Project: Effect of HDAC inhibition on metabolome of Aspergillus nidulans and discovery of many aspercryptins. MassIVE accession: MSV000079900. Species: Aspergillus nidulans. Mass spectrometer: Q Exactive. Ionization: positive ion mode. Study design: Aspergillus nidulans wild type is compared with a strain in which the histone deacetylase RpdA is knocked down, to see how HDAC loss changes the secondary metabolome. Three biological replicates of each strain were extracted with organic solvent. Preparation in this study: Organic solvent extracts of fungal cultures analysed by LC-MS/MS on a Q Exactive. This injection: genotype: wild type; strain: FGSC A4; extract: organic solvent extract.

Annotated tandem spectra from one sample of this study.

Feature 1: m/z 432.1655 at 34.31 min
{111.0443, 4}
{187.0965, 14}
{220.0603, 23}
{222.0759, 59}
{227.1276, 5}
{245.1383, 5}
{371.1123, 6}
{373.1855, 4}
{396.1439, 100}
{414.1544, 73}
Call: Likely formula C22H25NO8 ([M+H]+, ion C22H26NO8+). Confidence 0.86.
Peak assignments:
111.0443 = C6H7O2+
187.0965 = C9H15O4+
220.0603 = C11H10NO4+
222.0759 = C11H12NO4+
227.1276 = C12H19O4+
245.1383 = C12H21O5+
371.1123 = C20H19O7+
396.1439 = C22H22NO6+
414.1544 = C22H24NO7+

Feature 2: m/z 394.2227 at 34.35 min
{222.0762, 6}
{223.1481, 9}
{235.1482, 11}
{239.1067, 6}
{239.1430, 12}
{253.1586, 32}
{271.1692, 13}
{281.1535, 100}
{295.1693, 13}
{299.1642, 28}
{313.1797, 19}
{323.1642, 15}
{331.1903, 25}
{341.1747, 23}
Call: Likely formula C21H28O6 ([M+NH4]+, ion C21H32NO6+). Confidence 0.99.
Peak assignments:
222.0762 = C11H12NO4+
235.1482 = C18H19+
253.1586 = C18H21O+
271.1692 = C18H23O2+
281.1535 = C19H21O2+
295.1693 = C20H23O2+
299.1642 = C19H23O3+
313.1797 = C20H25O3+
323.1642 = C21H23O3+
331.1903 = C20H27O4+
341.1747 = C21H25O4+

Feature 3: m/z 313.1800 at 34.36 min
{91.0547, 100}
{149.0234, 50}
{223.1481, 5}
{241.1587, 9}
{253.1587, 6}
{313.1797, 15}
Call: Ion formula C20H25O3+; adduct and structure open. Confidence 1.00.
Peak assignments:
91.0547 = C7H7+
149.0234 = C8H5O3+
223.1481 = C17H19+
241.1587 = C17H21O+
253.1587 = C18H21O+
313.1797 = C20H25O3+ precursor

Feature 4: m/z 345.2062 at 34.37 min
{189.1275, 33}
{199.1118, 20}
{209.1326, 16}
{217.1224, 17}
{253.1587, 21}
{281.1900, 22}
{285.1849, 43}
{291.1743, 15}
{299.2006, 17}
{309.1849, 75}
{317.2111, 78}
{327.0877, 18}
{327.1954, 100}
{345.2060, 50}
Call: Ion formula C21H29O4+; adduct and structure open. Confidence 1.00.
Peak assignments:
189.1275 = C13H17O+
199.1118 = C14H15O+
209.1326 = C16H17+
217.1224 = C14H17O2+
253.1587 = C18H21O+
281.1900 = C20H25O+
285.1849 = C19H25O2+
291.1743 = C21H23O+
299.2006 = C20H27O2+
309.1849 = C21H25O2+
317.2111 = C20H29O3+
327.1954 = C21H27O3+
345.2060 = C21H29O4+ precursor

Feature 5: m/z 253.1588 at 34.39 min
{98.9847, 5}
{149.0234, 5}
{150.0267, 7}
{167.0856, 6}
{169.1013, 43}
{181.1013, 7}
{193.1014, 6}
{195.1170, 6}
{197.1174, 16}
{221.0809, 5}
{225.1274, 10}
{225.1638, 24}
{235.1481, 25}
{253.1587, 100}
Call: Ion formula C18H21O+; adduct and structure open. Confidence 1.00.
Peak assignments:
167.0856 = C13H11+
169.1013 = C13H13+
181.1013 = C14H13+
193.1014 = C15H13+
195.1170 = C15H15+
225.1274 = C16H17O+
225.1638 = C17H21+
235.1481 = C18H19+
253.1587 = C18H21O+ precursor

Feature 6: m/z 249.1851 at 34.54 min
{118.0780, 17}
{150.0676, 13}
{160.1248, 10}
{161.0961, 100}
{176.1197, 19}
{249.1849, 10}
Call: Ion formula C16H25O2+; adduct and structure open. Confidence 0.98.
Peak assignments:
118.0780 = C9H10+•
150.0676 = C9H10O2+•
160.1248 = C12H16+•
161.0961 = C11H13O+
176.1197 = C12H16O+•
249.1849 = C16H25O2+ precursor

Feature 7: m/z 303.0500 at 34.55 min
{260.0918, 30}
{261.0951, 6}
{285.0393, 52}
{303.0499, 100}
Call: Ion formula C15H11O7+; adduct and structure open. Confidence 0.98.
Peak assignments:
285.0393 = C15H9O6+
303.0499 = C15H11O7+ precursor

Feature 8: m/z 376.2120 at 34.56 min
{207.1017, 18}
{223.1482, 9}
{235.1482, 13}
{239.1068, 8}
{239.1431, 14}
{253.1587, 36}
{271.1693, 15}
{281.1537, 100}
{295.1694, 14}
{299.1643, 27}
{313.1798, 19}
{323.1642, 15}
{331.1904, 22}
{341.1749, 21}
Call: Ion formula C21H30NO5+; adduct and structure open. Confidence 0.99.
Peak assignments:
207.1017 = C12H15O3+
223.1482 = C17H19+
235.1482 = C18H19+
239.1431 = C17H19O+
253.1587 = C18H21O+
271.1693 = C18H23O2+
281.1537 = C19H21O2+
295.1694 = C20H23O2+
299.1643 = C19H23O3+
313.1798 = C20H25O3+
323.1642 = C21H23O3+
331.1904 = C20H27O4+
341.1749 = C21H25O4+

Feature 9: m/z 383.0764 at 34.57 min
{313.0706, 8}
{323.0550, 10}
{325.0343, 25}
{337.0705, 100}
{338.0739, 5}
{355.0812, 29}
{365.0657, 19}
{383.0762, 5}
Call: Ion formula C20H15O8+; adduct and structure open. Confidence 0.98.
Peak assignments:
313.0706 = C17H13O6+
323.0550 = C18H11O6+
325.0343 = C17H9O7+
337.0705 = C19H13O6+
355.0812 = C19H15O7+
365.0657 = C20H13O7+
383.0762 = C20H15O8+ precursor

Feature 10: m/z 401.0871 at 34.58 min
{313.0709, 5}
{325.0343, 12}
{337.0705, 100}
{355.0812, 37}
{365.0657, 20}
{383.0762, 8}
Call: Ion formula C20H17O9+; adduct and structure open. Confidence 1.00.
Peak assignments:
313.0709 = C17H13O6+
325.0343 = C17H9O7+
337.0705 = C19H13O6+
355.0812 = C19H15O7+
365.0657 = C20H13O7+
383.0762 = C20H15O8+

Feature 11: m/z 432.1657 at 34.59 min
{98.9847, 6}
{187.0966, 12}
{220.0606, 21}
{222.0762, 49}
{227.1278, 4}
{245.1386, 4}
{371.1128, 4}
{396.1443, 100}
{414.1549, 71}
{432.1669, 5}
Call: Likely formula C22H25NO8 ([M+H]+, ion C22H26NO8+). Confidence 0.86.
Peak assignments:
187.0966 = C9H15O4+
220.0606 = C11H10NO4+
222.0762 = C11H12NO4+
227.1278 = C12H19O4+
245.1386 = C12H21O5+
371.1128 = C20H19O7+
396.1443 = C22H22NO6+
414.1549 = C22H24NO7+
432.1669 = C22H26NO8+ precursor

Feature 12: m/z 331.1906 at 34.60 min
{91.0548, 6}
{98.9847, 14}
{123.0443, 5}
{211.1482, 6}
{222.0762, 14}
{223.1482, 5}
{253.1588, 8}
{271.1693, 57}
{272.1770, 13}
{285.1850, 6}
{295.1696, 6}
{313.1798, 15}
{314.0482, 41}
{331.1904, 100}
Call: Ion formula C20H27O4+; adduct and structure open. Confidence 0.99.
Peak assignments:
91.0548 = C7H7+
123.0443 = C7H7O2+
211.1482 = C16H19+
223.1482 = C17H19+
253.1588 = C18H21O+
271.1693 = C18H23O2+
272.1770 = C18H24O2+•
285.1850 = C19H25O2+
295.1696 = C20H23O2+
313.1798 = C20H25O3+
331.1904 = C20H27O4+ precursor

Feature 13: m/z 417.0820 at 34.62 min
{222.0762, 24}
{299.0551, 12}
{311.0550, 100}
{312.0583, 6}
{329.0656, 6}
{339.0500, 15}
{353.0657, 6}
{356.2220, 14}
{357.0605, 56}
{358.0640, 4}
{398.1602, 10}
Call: Likely formula C20H16O10 ([M+H]+, ion C20H17O10+). Confidence 0.93.
Peak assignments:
299.0551 = C16H11O6+
311.0550 = C17H11O6+
329.0656 = C17H13O7+
339.0500 = C18H11O7+
353.0657 = C19H13O7+
357.0605 = C18H13O8+

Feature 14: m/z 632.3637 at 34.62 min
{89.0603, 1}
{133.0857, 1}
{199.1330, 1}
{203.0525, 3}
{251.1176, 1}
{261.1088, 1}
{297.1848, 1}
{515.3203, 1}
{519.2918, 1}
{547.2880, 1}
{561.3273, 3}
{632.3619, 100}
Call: Unassigned.

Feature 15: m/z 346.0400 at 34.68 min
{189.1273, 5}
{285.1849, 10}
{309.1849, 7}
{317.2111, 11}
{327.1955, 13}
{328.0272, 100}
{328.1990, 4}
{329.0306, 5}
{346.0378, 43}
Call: No annotation.

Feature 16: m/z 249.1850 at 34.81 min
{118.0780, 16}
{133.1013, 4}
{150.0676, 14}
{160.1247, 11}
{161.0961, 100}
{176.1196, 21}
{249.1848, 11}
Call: Ion formula C16H25O2+; adduct and structure open. Confidence 0.98.
Peak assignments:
118.0780 = C9H10+•
133.1013 = C10H13+
150.0676 = C9H10O2+•
160.1247 = C12H16+•
161.0961 = C11H13O+
176.1196 = C12H16O+•
249.1848 = C16H25O2+ precursor

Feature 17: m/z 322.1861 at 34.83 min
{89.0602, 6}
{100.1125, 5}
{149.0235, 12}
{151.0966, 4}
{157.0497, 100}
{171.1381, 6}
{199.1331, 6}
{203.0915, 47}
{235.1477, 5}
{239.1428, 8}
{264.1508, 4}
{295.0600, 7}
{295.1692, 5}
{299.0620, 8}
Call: Likely formula C14H24O7 ([M+NH4]+, ion C14H28NO7+). Confidence 0.93.
Peak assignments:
89.0602 = C4H9O2+
149.0235 = C8H5O3+
151.0966 = C6H15O4+
157.0497 = C7H9O4+
171.1381 = C10H19O2+
199.1331 = C11H19O3+
203.0915 = C9H15O5+

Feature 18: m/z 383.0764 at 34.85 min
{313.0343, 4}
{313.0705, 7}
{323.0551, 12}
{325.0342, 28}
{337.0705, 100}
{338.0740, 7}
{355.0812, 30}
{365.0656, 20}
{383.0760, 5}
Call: Likely formula C20H14O8 ([M+H]+, ion C20H15O8+). Confidence 0.89.
Peak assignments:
313.0343 = C16H9O7+
313.0705 = C17H13O6+
323.0551 = C18H11O6+
325.0342 = C17H9O7+
337.0705 = C19H13O6+
355.0812 = C19H15O7+
365.0656 = C20H13O7+
383.0760 = C20H15O8+ precursor

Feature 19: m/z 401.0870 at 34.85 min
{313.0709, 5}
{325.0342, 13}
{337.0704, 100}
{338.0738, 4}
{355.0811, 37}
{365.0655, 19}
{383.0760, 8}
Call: Likely formula C20H16O9 ([M+H]+, ion C20H17O9+). Confidence 0.99.
Chance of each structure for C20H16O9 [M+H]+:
40% Paeciloquinone B, CC(=O)CCC(C(=O)O)c1c(O)cc2c(c1O)C(=O)c1c(O)cc(O)cc1C2=O
60% other
Peak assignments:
313.0709 = C17H13O6+
325.0342 = C17H9O7+
337.0704 = C19H13O6+
355.0811 = C19H15O7+
365.0655 = C20H13O7+
383.0760 = C20H15O8+

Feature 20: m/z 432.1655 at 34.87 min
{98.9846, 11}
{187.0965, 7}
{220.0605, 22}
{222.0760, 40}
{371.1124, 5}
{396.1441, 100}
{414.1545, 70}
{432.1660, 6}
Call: Likely formula C22H25NO8 ([M+H]+, ion C22H26NO8+). Confidence 0.86.
Peak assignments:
187.0965 = C9H15O4+
220.0605 = C11H10NO4+
222.0760 = C11H12NO4+
371.1124 = C20H19O7+
396.1441 = C22H22NO6+
414.1545 = C22H24NO7+
432.1660 = C22H26NO8+ precursor

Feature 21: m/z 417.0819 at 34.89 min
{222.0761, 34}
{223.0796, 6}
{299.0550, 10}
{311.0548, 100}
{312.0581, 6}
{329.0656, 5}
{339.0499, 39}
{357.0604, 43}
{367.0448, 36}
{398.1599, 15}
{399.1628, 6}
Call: Likely formula C20H16O10 ([M+H]+, ion C20H17O10+). Confidence 0.94.
Peak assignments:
299.0550 = C16H11O6+
311.0548 = C17H11O6+
329.0656 = C17H13O7+
339.0499 = C18H11O7+
357.0604 = C18H13O8+
367.0448 = C19H11O8+

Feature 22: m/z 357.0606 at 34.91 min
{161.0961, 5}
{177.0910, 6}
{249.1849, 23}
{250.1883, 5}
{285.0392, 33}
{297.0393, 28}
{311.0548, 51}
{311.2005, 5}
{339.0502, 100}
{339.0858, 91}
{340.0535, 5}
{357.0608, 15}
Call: Likely formula C18H12O8 ([M+H]+, ion C18H13O8+). Confidence 0.96.
Peak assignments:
285.0392 = C15H9O6+
297.0393 = C16H9O6+
311.0548 = C17H11O6+
339.0502 = C18H11O7+
357.0608 = C18H13O8+ precursor

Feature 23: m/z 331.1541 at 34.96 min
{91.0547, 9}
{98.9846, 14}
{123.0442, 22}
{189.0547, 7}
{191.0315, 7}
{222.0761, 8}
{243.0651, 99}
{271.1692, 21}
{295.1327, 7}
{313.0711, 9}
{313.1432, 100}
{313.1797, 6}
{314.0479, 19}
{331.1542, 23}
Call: Ion formula C19H23O5+; adduct and structure open. Confidence 1.00.
Peak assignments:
91.0547 = C7H7+
123.0442 = C7H7O2+
189.0547 = C11H9O3+
243.0651 = C14H11O4+
295.1327 = C19H19O3+
313.1432 = C19H21O4+
331.1542 = C19H23O5+ precursor

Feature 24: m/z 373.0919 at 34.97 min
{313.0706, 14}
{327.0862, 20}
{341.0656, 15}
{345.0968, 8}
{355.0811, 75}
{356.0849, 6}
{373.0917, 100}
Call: Likely formula C19H16O8 ([M+H]+, ion C19H17O8+). Confidence 0.91.
Peak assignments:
313.0706 = C17H13O6+
327.0862 = C18H15O6+
341.0656 = C18H13O7+
345.0968 = C18H17O7+
355.0811 = C19H15O7+
373.0917 = C19H17O8+ precursor

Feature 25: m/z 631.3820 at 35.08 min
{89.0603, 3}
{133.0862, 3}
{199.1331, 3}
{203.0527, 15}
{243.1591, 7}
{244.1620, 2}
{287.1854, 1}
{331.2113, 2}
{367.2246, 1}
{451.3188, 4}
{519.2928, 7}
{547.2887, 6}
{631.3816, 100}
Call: Likely formula C34H56O9 ([M+Na]+, ion C34H56NaO9+). Confidence 0.99.
Peak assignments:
199.1331 = C11H19O3+
203.0527 = C6H12NaO6+
243.1591 = C13H23O4+
287.1854 = C15H27O5+
367.2246 = C22H32NaO3+
451.3188 = C28H44NaO3+
519.2928 = C27H44NaO8+
547.2887 = C28H44NaO9+
631.3816 = C34H56NaO9+ precursor

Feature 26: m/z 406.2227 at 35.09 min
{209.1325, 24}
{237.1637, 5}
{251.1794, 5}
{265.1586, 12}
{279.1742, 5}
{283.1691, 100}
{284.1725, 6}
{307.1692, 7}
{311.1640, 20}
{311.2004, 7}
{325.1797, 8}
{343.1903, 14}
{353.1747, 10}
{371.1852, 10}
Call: Likely formula C22H28O6 ([M+NH4]+, ion C22H32NO6+). Confidence 0.98.
Peak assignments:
209.1325 = C16H17+
237.1637 = C18H21+
251.1794 = C19H23+
265.1586 = C19H21O+
279.1742 = C20H23O+
283.1691 = C19H23O2+
307.1692 = C21H23O2+
311.1640 = C20H23O3+
311.2004 = C21H27O2+
325.1797 = C21H25O3+
343.1903 = C21H27O4+
353.1747 = C22H25O4+
371.1852 = C22H27O5+

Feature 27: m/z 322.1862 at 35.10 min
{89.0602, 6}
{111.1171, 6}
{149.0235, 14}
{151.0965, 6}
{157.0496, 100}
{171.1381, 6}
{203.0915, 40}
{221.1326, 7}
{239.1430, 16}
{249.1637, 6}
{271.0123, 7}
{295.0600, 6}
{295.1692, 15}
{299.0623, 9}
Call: Likely formula C14H24O7 ([M+NH4]+, ion C14H28NO7+). Confidence 0.92.
Peak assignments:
89.0602 = C4H9O2+
111.1171 = C8H15+
149.0235 = C8H5O3+
151.0965 = C6H15O4+
157.0496 = C7H9O4+
171.1381 = C10H19O2+
203.0915 = C9H15O5+

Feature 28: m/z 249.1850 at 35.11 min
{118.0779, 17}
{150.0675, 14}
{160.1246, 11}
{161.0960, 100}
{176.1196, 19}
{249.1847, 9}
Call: Ion formula C16H25O2+; adduct and structure open. Confidence 0.98.
Peak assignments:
118.0779 = C9H10+•
150.0675 = C9H10O2+•
160.1246 = C12H16+•
161.0960 = C11H13O+
176.1196 = C12H16O+•
249.1847 = C16H25O2+ precursor

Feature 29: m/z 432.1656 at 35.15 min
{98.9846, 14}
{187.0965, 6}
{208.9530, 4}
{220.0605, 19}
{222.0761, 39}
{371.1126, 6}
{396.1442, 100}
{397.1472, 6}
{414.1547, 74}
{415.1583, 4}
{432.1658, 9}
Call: Likely formula C22H25NO8 ([M+H]+, ion C22H26NO8+). Confidence 0.86.
Peak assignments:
187.0965 = C9H15O4+
220.0605 = C11H10NO4+
222.0761 = C11H12NO4+
371.1126 = C20H19O7+
396.1442 = C22H22NO6+
414.1547 = C22H24NO7+
432.1658 = C22H26NO8+ precursor

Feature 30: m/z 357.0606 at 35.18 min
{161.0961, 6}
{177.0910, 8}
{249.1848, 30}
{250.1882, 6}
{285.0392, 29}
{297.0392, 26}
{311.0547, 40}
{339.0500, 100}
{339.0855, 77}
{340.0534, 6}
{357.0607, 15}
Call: Likely formula C18H12O8 ([M+H]+, ion C18H13O8+). Confidence 0.96.
Peak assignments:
285.0392 = C15H9O6+
297.0392 = C16H9O6+
311.0547 = C17H11O6+
339.0500 = C18H11O7+
357.0607 = C18H13O8+ precursor
